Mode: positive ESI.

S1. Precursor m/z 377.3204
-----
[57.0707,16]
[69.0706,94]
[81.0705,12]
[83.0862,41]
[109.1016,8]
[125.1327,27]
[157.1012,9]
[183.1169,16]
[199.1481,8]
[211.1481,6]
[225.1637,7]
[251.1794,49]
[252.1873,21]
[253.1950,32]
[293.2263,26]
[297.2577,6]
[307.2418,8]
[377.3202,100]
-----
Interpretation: Ion formula C28H41+; adduct and structure open. Likely class: Steroids and steroid derivatives. Retention 3504 s.
Assigned peaks: 57.0707: C4H9+; 69.0706: C5H9+; 81.0705: C6H9+; 83.0862: C6H11+; 109.1016: C8H13+; 125.1327: C9H17+; 157.1012: C12H13+; 183.1169: C14H15+; 199.1481: C15H19+; 211.1481: C16H19+; 225.1637: C17H21+; 251.1794: C19H23+; 252.1873: C19H24+•; 253.1950: C19H25+; 293.2263: C22H29+ (loss of C6H12); 297.2577: C22H33+ (loss of C6H8); 307.2418: C23H31+ (loss of C5H10); 377.3202: C28H41+ (precursor)

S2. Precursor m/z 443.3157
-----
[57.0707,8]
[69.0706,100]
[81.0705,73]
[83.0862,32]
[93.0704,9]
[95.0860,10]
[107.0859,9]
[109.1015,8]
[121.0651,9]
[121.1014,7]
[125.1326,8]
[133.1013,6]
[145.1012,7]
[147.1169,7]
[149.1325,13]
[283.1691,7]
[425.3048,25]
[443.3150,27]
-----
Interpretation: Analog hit: Ergosterol peroxide | CC(C)C(C)C=CC(C)C1CCC2C1(C)CCC1C23C=CC2(CC(O)CCC12C)OO3 | [M+H]+ | delta +13.9793 | +O -H2. That gives C28H42O4 ([M+H]+). Likely change: CH2 oxidized to a carbonyl. The scaffold is a hypothesis. Retention 3546 s.
Assigned peaks: 57.0707: C4H9+; 69.0706: C5H9+; 81.0705: C6H9+; 83.0862: C6H11+; 93.0704: C7H9+; 95.0860: C7H11+; 107.0859: C8H11+; 109.1015: C8H13+; 121.0651: C8H9O+; 121.1014: C9H13+; 133.1013: C10H13+; 145.1012: C11H13+; 147.1169: C11H15+; 149.1325: C11H17+; 283.1691: C19H23O2+; 425.3048: C28H41O3+ (loss of H2O); 443.3150: C28H43O4+ (precursor)

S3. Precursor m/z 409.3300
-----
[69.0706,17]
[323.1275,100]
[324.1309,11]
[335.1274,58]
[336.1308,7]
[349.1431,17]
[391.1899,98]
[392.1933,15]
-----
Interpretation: No annotation. Retention 3540 s.

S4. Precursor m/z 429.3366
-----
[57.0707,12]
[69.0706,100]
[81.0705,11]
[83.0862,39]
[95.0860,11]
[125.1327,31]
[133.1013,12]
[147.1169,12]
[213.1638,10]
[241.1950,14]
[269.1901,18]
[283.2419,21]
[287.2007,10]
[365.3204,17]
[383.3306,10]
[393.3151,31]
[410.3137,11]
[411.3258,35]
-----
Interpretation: Ion formula C28H45O3+; adduct and structure open. Retention 3514 s.
Candidates for C28H44O3 [M+H]+, with the chance of each: Ergosterol peroxide, CC(C)C(C)C=CC(C)C1CCC2C1(C)CCC1C23C=CC2(CC(O)CCC12C)OO3 (0.06); 3beta,5alpha-dihydroxyergosta-7,22-dien-6-one, CC(C)C(C)C=CC(C)C1CCC2C3=CC(=O)C4(O)CC(O)CCC4(C)C3CCC21C (0.05); something else (0.89)
Assigned peaks: 57.0707: C4H9+; 69.0706: C5H9+; 81.0705: C6H9+; 83.0862: C6H11+; 95.0860: C7H11+; 125.1327: C9H17+; 133.1013: C10H13+; 147.1169: C11H15+; 213.1638: C16H21+; 241.1950: C18H25+; 269.1901: C19H25O+; 283.2419: C21H31+; 287.2007: C19H27O2+; 365.3204: C27H41+ (loss of CH2O2 + H2O); 383.3306: C27H43O+ (loss of CH2O2); 393.3151: C28H41O+ (loss of 2 H2O); 411.3258: C28H43O2+ (loss of H2O)

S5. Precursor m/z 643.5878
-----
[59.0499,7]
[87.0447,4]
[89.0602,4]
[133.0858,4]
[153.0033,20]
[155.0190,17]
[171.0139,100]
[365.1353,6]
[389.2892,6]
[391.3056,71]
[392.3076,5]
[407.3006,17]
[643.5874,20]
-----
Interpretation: No annotation. Retention 3523 s.

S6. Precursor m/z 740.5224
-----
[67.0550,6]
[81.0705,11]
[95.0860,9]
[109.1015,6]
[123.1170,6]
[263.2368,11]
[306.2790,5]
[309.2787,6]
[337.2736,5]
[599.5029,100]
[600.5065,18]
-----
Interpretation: Lipid: PE 36:4 (C41H74NO8P, [M+H]+). Retention 3544 s.
Assigned peaks: 67.0550: C5H7+; 81.0705: C6H9+; 95.0860: C7H11+; 109.1015: C8H13+; 123.1170: C9H15+; 263.2368: C18H31O+; 306.2790: C20H36NO+; 309.2787: C20H37O2+; 337.2736: C21H37O3+; 599.5029: C39H67O4+

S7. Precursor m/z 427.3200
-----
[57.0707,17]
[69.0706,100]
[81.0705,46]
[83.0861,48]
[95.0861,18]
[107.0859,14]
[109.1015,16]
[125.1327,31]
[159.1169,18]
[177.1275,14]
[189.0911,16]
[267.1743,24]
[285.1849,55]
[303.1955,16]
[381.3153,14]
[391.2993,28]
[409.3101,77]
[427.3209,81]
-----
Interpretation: Ion formula C28H43O3+; adduct and structure open. Likely class: Steroids and steroid derivatives. Retention 3501 s.
Assigned peaks: 57.0707: C4H9+; 69.0706: C5H9+; 81.0705: C6H9+; 83.0861: C6H11+; 95.0861: C7H11+; 107.0859: C8H11+; 109.1015: C8H13+; 125.1327: C9H17+; 159.1169: C12H15+; 177.1275: C12H17O+; 189.0911: C12H13O2+; 267.1743: C19H23O+; 285.1849: C19H25O2+; 303.1955: C19H27O3+; 381.3153: C27H41O+ (loss of CH2O2); 391.2993: C28H39O+ (loss of 2 H2O); 409.3101: C28H41O2+ (loss of H2O); 427.3209: C28H43O3+ (precursor)

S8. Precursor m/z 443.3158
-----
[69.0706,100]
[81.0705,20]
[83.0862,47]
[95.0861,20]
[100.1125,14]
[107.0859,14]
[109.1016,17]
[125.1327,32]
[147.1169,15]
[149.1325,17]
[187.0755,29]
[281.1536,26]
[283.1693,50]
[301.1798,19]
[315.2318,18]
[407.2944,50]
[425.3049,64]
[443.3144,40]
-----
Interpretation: Ion formula C28H43O4+; adduct and structure open. Retention 3497 s.
Assigned peaks: 69.0706: C5H9+; 81.0705: C6H9+; 83.0862: C6H11+; 95.0861: C7H11+; 107.0859: C8H11+; 109.1016: C8H13+; 125.1327: C9H17+; 147.1169: C11H15+; 149.1325: C11H17+; 187.0755: C12H11O2+; 283.1693: C19H23O2+; 301.1798: C19H25O3+; 315.2318: C21H31O2+; 407.2944: C28H39O2+ (loss of 2 H2O); 425.3049: C28H41O3+ (loss of H2O); 443.3144: C28H43O4+ (precursor)

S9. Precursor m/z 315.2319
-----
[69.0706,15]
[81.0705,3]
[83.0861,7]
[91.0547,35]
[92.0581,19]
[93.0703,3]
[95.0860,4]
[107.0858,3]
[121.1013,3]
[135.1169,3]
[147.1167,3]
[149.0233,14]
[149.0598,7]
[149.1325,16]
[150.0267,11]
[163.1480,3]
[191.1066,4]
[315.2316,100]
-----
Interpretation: Ion formula C21H31O2+; adduct and structure open. Retention 3521 s.
Assigned peaks: 69.0706: C5H9+; 81.0705: C6H9+; 83.0861: C6H11+; 91.0547: C7H7+; 93.0703: C7H9+; 95.0860: C7H11+; 107.0858: C8H11+; 121.1013: C9H13+; 135.1169: C10H15+; 147.1167: C11H15+; 149.0598: C9H9O2+; 149.1325: C11H17+; 163.1480: C12H19+; 191.1066: C12H15O2+; 315.2316: C21H31O2+ (precursor)

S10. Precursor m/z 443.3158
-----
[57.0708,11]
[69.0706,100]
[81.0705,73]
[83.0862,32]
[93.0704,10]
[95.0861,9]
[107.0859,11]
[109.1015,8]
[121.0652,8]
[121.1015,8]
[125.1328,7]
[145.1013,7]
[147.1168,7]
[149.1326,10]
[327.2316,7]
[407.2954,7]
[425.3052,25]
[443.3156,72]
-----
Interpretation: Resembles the [M+H]+ spectrum of Ergosterol peroxide (CC(C)C(C)C=CC(C)C1CCC2C1(C)CCC1C23C=CC2(CC(O)CCC12C)OO3, m/z 429.3363); the precursor differs by +O -H2. So [M+H]+ of C28H42O4. The formula is firmer than the structure. Retention 3530 s.
Assigned peaks: 57.0708: C4H9+; 69.0706: C5H9+; 81.0705: C6H9+; 83.0862: C6H11+; 93.0704: C7H9+; 95.0861: C7H11+; 107.0859: C8H11+; 109.1015: C8H13+; 121.0652: C8H9O+; 121.1015: C9H13+; 145.1013: C11H13+; 147.1168: C11H15+; 149.1326: C11H17+; 407.2954: C28H39O2+ (loss of 2 H2O); 425.3052: C28H41O3+ (loss of H2O); 443.3156: C28H43O4+ (precursor)

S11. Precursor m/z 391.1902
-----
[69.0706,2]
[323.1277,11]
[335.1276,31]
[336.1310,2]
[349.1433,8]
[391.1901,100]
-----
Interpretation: Ion C25H27O4+, likely [M+H]+ of C25H26O4; structure open. Likely class: Isoflavonoids. Retention 3548 s.
Assigned peaks: 69.0706: C5H9+; 323.1277: C20H19O4+ (loss of C5H8); 335.1276: C21H19O4+ (loss of C4H8); 349.1433: C22H21O4+ (loss of C3H6); 391.1901: C25H27O4+ (precursor)

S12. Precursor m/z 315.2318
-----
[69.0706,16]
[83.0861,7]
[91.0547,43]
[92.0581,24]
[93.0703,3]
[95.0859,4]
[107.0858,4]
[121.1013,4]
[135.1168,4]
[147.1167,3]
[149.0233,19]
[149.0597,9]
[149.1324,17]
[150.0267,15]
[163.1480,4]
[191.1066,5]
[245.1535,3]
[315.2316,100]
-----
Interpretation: Ion formula C21H31O2+; adduct and structure open. Retention 3538 s.
Assigned peaks: 69.0706: C5H9+; 83.0861: C6H11+; 91.0547: C7H7+; 93.0703: C7H9+; 95.0859: C7H11+; 107.0858: C8H11+; 121.1013: C9H13+; 135.1168: C10H15+; 147.1167: C11H15+; 149.0597: C9H9O2+; 149.1324: C11H17+; 163.1480: C12H19+; 191.1066: C12H15O2+; 245.1535: C16H21O2+ (loss of C5H10); 315.2316: C21H31O2+ (precursor)

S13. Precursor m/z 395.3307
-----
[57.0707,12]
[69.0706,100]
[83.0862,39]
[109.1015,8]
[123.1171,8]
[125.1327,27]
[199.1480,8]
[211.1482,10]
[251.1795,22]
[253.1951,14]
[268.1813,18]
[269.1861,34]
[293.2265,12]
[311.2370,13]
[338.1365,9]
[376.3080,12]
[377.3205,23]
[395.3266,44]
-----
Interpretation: Ion formula C28H43O+; adduct and structure open. Likely class: Steroids and steroid derivatives. Retention 3543 s.
Assigned peaks: 57.0707: C4H9+; 69.0706: C5H9+; 83.0862: C6H11+; 109.1015: C8H13+; 123.1171: C9H15+; 125.1327: C9H17+; 199.1480: C15H19+; 211.1482: C16H19+; 251.1795: C19H23+; 253.1951: C19H25+; 293.2265: C22H29+; 311.2370: C22H31O+ (loss of C6H12); 377.3205: C28H41+ (loss of H2O)

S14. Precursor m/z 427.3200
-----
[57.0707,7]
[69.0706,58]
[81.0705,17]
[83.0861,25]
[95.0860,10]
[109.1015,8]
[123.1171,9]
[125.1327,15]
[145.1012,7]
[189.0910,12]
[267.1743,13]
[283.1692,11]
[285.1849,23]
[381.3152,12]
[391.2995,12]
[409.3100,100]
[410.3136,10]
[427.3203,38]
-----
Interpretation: Ion formula C28H43O3+; adduct and structure open. Likely class: Steroids and steroid derivatives. Retention 3518 s.
Assigned peaks: 57.0707: C4H9+; 69.0706: C5H9+; 81.0705: C6H9+; 83.0861: C6H11+; 95.0860: C7H11+; 109.1015: C8H13+; 123.1171: C9H15+; 125.1327: C9H17+; 145.1012: C11H13+; 189.0910: C12H13O2+; 267.1743: C19H23O+; 283.1692: C19H23O2+; 285.1849: C19H25O2+; 381.3152: C27H41O+ (loss of CH2O2); 391.2995: C28H39O+ (loss of 2 H2O); 409.3100: C28H41O2+ (loss of H2O); 427.3203: C28H43O3+ (precursor)

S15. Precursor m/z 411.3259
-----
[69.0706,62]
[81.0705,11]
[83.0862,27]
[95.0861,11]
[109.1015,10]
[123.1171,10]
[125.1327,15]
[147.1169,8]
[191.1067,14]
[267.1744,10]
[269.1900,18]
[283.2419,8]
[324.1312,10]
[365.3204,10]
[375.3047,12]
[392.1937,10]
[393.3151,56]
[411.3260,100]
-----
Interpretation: Ion formula C28H43O2+; adduct and structure open. Retention 3525 s.
Assigned peaks: 69.0706: C5H9+; 81.0705: C6H9+; 83.0862: C6H11+; 95.0861: C7H11+; 109.1015: C8H13+; 123.1171: C9H15+; 125.1327: C9H17+; 147.1169: C11H15+; 191.1067: C12H15O2+; 267.1744: C19H23O+; 269.1900: C19H25O+; 283.2419: C21H31+; 365.3204: C27H41+ (loss of CH2O2); 375.3047: C28H39+ (loss of 2 H2O); 393.3151: C28H41O+ (loss of H2O); 411.3260: C28H43O2+ (precursor)

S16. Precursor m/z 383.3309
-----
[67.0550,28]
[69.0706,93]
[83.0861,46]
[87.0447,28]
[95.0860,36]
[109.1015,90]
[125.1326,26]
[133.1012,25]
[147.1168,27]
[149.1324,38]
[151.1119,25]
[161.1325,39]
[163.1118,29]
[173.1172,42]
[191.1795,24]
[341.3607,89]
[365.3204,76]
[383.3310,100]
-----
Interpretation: Ion formula C27H43O+; adduct and structure open. Retention 3512 s.
Candidates for C27H42O [M+H]+, with the chance of each: CC(C)C(C)C=CC(C)C1CCC2C3=CC=C4CC(O)CCC4(C)C3CCC21 (0.42); CC1=C(C=CC2=CCCC3C2CCC3C(C)C=CC(C)C(C)C)CC(O)CC1 (0.04); CC(C)C(C)C=CC(C)C1CCC2C3=CC=C4CC(O)CCC4C3CCC21C (in silico) (0.03); something else (0.51)
Assigned peaks: 67.0550: C5H7+; 69.0706: C5H9+; 83.0861: C6H11+; 95.0860: C7H11+; 109.1015: C8H13+; 125.1326: C9H17+; 133.1012: C10H13+; 147.1168: C11H15+; 149.1324: C11H17+; 151.1119: C10H15O+; 161.1325: C12H17+; 163.1118: C11H15O+; 191.1795: C14H23+; 365.3204: C27H41+ (loss of H2O); 383.3310: C27H43O+ (precursor)

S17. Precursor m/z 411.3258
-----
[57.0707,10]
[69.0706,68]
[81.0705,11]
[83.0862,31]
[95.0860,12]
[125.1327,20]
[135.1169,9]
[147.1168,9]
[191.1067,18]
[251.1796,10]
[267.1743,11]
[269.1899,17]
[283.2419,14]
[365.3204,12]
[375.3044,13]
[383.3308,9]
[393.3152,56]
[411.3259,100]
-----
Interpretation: Ion formula C28H43O2+; adduct and structure open. Retention 3509 s.
Assigned peaks: 57.0707: C4H9+; 69.0706: C5H9+; 81.0705: C6H9+; 83.0862: C6H11+; 95.0860: C7H11+; 125.1327: C9H17+; 135.1169: C10H15+; 147.1168: C11H15+; 191.1067: C12H15O2+; 251.1796: C19H23+; 267.1743: C19H23O+; 269.1899: C19H25O+; 283.2419: C21H31+; 365.3204: C27H41+ (loss of CH2O2); 375.3044: C28H39+ (loss of 2 H2O); 383.3308: C27H43O+ (loss of CO); 393.3152: C28H41O+ (loss of H2O); 411.3259: C28H43O2+ (precursor)

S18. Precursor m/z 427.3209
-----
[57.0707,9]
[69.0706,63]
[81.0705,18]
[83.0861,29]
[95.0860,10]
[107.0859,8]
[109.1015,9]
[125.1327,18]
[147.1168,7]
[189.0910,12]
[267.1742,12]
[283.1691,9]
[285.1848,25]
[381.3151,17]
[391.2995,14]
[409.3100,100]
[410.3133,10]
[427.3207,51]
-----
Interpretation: Ion formula C28H43O3+; adduct and structure open. Likely class: Steroids and steroid derivatives. Retention 3534 s.
Assigned peaks: 57.0707: C4H9+; 69.0706: C5H9+; 81.0705: C6H9+; 83.0861: C6H11+; 95.0860: C7H11+; 107.0859: C8H11+; 109.1015: C8H13+; 125.1327: C9H17+; 147.1168: C11H15+; 189.0910: C12H13O2+; 267.1742: C19H23O+; 283.1691: C19H23O2+; 285.1848: C19H25O2+; 381.3151: C27H41O+ (loss of CH2O2); 391.2995: C28H39O+ (loss of 2 H2O); 409.3100: C28H41O2+ (loss of H2O); 427.3207: C28H43O3+ (precursor)

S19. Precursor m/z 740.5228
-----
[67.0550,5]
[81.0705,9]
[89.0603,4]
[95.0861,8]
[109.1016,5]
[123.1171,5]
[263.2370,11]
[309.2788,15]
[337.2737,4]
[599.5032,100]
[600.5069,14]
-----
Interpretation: Fragments are those of a phosphatidylethanolamine. Mass fits PE 36:4, C41H74NO8P, as [M+H]+. Only the total of carbons and double bonds is known. Retention 3528 s.
Assigned peaks: 67.0550: C5H7+; 81.0705: C6H9+; 95.0861: C7H11+; 109.1016: C8H13+; 123.1171: C9H15+; 263.2370: C18H31O+; 309.2788: C20H37O2+; 337.2737: C21H37O3+; 599.5032: C39H67O4+

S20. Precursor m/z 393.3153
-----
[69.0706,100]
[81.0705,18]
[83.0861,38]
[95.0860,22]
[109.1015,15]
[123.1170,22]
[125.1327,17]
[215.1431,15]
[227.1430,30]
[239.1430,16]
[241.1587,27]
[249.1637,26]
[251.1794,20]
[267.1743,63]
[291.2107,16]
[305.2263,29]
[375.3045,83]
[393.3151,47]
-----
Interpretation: Ion formula C28H41O+; adduct and structure open. Likely class: Steroids and steroid derivatives. Retention 3510 s.
Assigned peaks: 69.0706: C5H9+; 81.0705: C6H9+; 83.0861: C6H11+; 95.0860: C7H11+; 109.1015: C8H13+; 123.1170: C9H15+; 125.1327: C9H17+; 215.1431: C15H19O+; 227.1430: C16H19O+; 239.1430: C17H19O+; 241.1587: C17H21O+; 249.1637: C19H21+; 251.1794: C19H23+; 267.1743: C19H23O+; 291.2107: C22H27+; 305.2263: C23H29+ (loss of C5H12O); 375.3045: C28H39+ (loss of H2O); 393.3151: C28H41O+ (precursor)

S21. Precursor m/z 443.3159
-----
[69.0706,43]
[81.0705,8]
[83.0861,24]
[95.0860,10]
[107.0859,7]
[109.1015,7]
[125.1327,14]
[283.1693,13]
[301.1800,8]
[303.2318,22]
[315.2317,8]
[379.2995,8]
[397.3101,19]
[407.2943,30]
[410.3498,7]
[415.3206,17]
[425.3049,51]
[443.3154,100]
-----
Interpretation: Ion formula C28H43O4+; adduct and structure open. Retention 3513 s.
Assigned peaks: 69.0706: C5H9+; 81.0705: C6H9+; 83.0861: C6H11+; 95.0860: C7H11+; 107.0859: C8H11+; 109.1015: C8H13+; 125.1327: C9H17+; 283.1693: C19H23O2+; 301.1800: C19H25O3+; 303.2318: C20H31O2+; 315.2317: C21H31O2+; 379.2995: C27H39O+ (loss of CH2O2 + H2O); 397.3101: C27H41O2+ (loss of CH2O2); 407.2943: C28H39O2+ (loss of 2 H2O); 415.3206: C27H43O3+ (loss of CO); 425.3049: C28H41O3+ (loss of H2O); 443.3154: C28H43O4+ (precursor)

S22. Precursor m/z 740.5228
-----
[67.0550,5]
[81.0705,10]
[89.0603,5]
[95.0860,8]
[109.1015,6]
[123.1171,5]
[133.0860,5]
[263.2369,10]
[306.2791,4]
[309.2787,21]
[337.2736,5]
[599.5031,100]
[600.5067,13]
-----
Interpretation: phosphatidylethanolamine; PE 36:4; C41H74NO8P; [M+H]+. Retention 3512 s.
Assigned peaks: 67.0550: C5H7+; 81.0705: C6H9+; 95.0860: C7H11+; 109.1015: C8H13+; 123.1171: C9H15+; 263.2369: C18H31O+; 306.2791: C20H36NO+; 309.2787: C20H37O2+; 337.2736: C21H37O3+; 599.5031: C39H67O4+

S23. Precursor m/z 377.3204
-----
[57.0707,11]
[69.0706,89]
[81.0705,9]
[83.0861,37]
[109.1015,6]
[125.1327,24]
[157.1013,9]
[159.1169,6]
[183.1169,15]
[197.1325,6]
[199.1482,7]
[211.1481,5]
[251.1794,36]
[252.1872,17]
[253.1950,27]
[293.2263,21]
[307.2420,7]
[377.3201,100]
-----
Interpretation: Ion formula C28H41+; adduct and structure open. Likely class: Steroids and steroid derivatives. Retention 3520 s.
Assigned peaks: 57.0707: C4H9+; 69.0706: C5H9+; 81.0705: C6H9+; 83.0861: C6H11+; 109.1015: C8H13+; 125.1327: C9H17+; 157.1013: C12H13+; 159.1169: C12H15+; 183.1169: C14H15+; 197.1325: C15H17+; 199.1482: C15H19+; 211.1481: C16H19+; 251.1794: C19H23+; 252.1872: C19H24+•; 253.1950: C19H25+; 293.2263: C22H29+ (loss of C6H12); 307.2420: C23H31+ (loss of C5H10); 377.3201: C28H41+ (precursor)

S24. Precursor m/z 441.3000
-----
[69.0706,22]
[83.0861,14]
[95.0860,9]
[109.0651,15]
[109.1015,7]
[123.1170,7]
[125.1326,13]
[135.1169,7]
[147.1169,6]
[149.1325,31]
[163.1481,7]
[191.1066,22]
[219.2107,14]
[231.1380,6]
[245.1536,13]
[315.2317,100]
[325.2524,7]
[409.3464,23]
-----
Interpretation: Best ion formula, uncertain: C28H41O4+. Retention 3521 s.
Assigned peaks: 69.0706: C5H9+; 83.0861: C6H11+; 95.0860: C7H11+; 109.0651: C7H9O+; 109.1015: C8H13+; 123.1170: C9H15+; 125.1326: C9H17+; 135.1169: C10H15+; 147.1169: C11H15+; 149.1325: C11H17+; 163.1481: C12H19+; 191.1066: C12H15O2+; 219.2107: C16H27+; 231.1380: C15H19O2+; 245.1536: C16H21O2+; 315.2317: C21H31O2+; 325.2524: C23H33O+

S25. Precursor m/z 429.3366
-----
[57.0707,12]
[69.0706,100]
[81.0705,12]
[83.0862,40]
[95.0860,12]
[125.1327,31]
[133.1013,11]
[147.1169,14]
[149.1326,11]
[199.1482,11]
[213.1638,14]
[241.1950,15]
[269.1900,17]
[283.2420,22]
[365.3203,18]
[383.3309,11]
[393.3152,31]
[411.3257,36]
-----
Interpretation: Ion formula C28H45O3+; adduct and structure open. Retention 3498 s.
Candidates for C28H44O3 [M+H]+, with the chance of each: Ergosterol peroxide, CC(C)C(C)C=CC(C)C1CCC2C1(C)CCC1C23C=CC2(CC(O)CCC12C)OO3 (0.06); 3beta,5alpha-dihydroxyergosta-7,22-dien-6-one, CC(C)C(C)C=CC(C)C1CCC2C3=CC(=O)C4(O)CC(O)CCC4(C)C3CCC21C (0.05); something else (0.89)
Assigned peaks: 57.0707: C4H9+; 69.0706: C5H9+; 81.0705: C6H9+; 83.0862: C6H11+; 95.0860: C7H11+; 125.1327: C9H17+; 133.1013: C10H13+; 147.1169: C11H15+; 149.1326: C11H17+; 199.1482: C15H19+; 213.1638: C16H21+; 241.1950: C18H25+; 269.1900: C19H25O+; 283.2420: C21H31+; 365.3203: C27H41+ (loss of CH2O2 + H2O); 383.3309: C27H43O+ (loss of CH2O2); 393.3152: C28H41O+ (loss of 2 H2O); 411.3257: C28H43O2+ (loss of H2O)

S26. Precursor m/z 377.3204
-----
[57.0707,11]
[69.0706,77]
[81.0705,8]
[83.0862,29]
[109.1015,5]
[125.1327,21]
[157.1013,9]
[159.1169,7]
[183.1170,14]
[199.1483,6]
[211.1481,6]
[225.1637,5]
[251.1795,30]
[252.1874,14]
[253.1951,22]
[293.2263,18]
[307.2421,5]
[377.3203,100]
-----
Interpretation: Ion formula C28H41+; adduct and structure open. Likely class: Steroids and steroid derivatives. Retention 3536 s.
Assigned peaks: 57.0707: C4H9+; 69.0706: C5H9+; 81.0705: C6H9+; 83.0862: C6H11+; 109.1015: C8H13+; 125.1327: C9H17+; 157.1013: C12H13+; 159.1169: C12H15+; 183.1170: C14H15+; 199.1483: C15H19+; 211.1481: C16H19+; 225.1637: C17H21+; 251.1795: C19H23+; 252.1874: C19H24+•; 253.1951: C19H25+; 293.2263: C22H29+ (loss of C6H12); 307.2421: C23H31+ (loss of C5H10); 377.3203: C28H41+ (precursor)

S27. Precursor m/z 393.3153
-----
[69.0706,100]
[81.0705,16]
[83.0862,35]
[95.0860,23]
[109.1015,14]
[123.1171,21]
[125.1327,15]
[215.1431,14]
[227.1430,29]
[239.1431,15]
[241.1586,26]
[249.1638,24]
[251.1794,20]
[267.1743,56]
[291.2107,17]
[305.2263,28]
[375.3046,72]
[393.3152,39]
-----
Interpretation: Ion formula C28H41O+; adduct and structure open. Likely class: Steroids and steroid derivatives. Retention 3526 s.
Assigned peaks: 69.0706: C5H9+; 81.0705: C6H9+; 83.0862: C6H11+; 95.0860: C7H11+; 109.1015: C8H13+; 123.1171: C9H15+; 125.1327: C9H17+; 215.1431: C15H19O+; 227.1430: C16H19O+; 239.1431: C17H19O+; 241.1586: C17H21O+; 249.1638: C19H21+; 251.1794: C19H23+; 267.1743: C19H23O+; 291.2107: C22H27+; 305.2263: C23H29+ (loss of C5H12O); 375.3046: C28H39+ (loss of H2O); 393.3152: C28H41O+ (precursor)

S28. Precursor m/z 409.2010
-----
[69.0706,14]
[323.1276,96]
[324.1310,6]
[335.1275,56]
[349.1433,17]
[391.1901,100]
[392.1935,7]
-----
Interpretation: Ion formula C25H29O5+; adduct and structure open. Retention 3546 s.
Assigned peaks: 69.0706: C5H9+; 323.1276: C20H19O4+ (loss of C5H10O); 335.1275: C21H19O4+ (loss of C4H10O); 349.1433: C22H21O4+ (loss of C3H8O); 391.1901: C25H27O4+ (loss of H2O)

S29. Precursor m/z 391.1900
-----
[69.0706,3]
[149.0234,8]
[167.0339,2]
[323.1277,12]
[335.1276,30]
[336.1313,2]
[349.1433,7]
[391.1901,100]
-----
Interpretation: Best ion formula, uncertain: C25H27O4+. Retention 3531 s.
Assigned peaks: 69.0706: C5H9+; 149.0234: C8H5O3+; 167.0339: C8H7O4+; 323.1277: C20H19O4+ (loss of C5H8); 335.1276: C21H19O4+ (loss of C4H8); 349.1433: C22H21O4+ (loss of C3H6); 391.1901: C25H27O4+ (precursor)

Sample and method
Organism: Aspergillus nidulans
Acquired on: Q Exactive
Study design: Aspergillus nidulans wild type is compared with a strain in which the histone deacetylase RpdA is knocked down, to see how HDAC loss changes the secondary metabolome. Three biological replicates of each strain were extracted with organic solvent.
Preparation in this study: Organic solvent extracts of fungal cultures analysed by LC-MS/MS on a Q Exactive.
This injection: genotype: wild type; strain: FGSC A4; extract: organic solvent extract
Title: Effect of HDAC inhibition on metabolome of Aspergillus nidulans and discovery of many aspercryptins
Keywords: HDAC inhibition, natural products, Secondary Metabolites, aspercryptin, fellutamide
Repository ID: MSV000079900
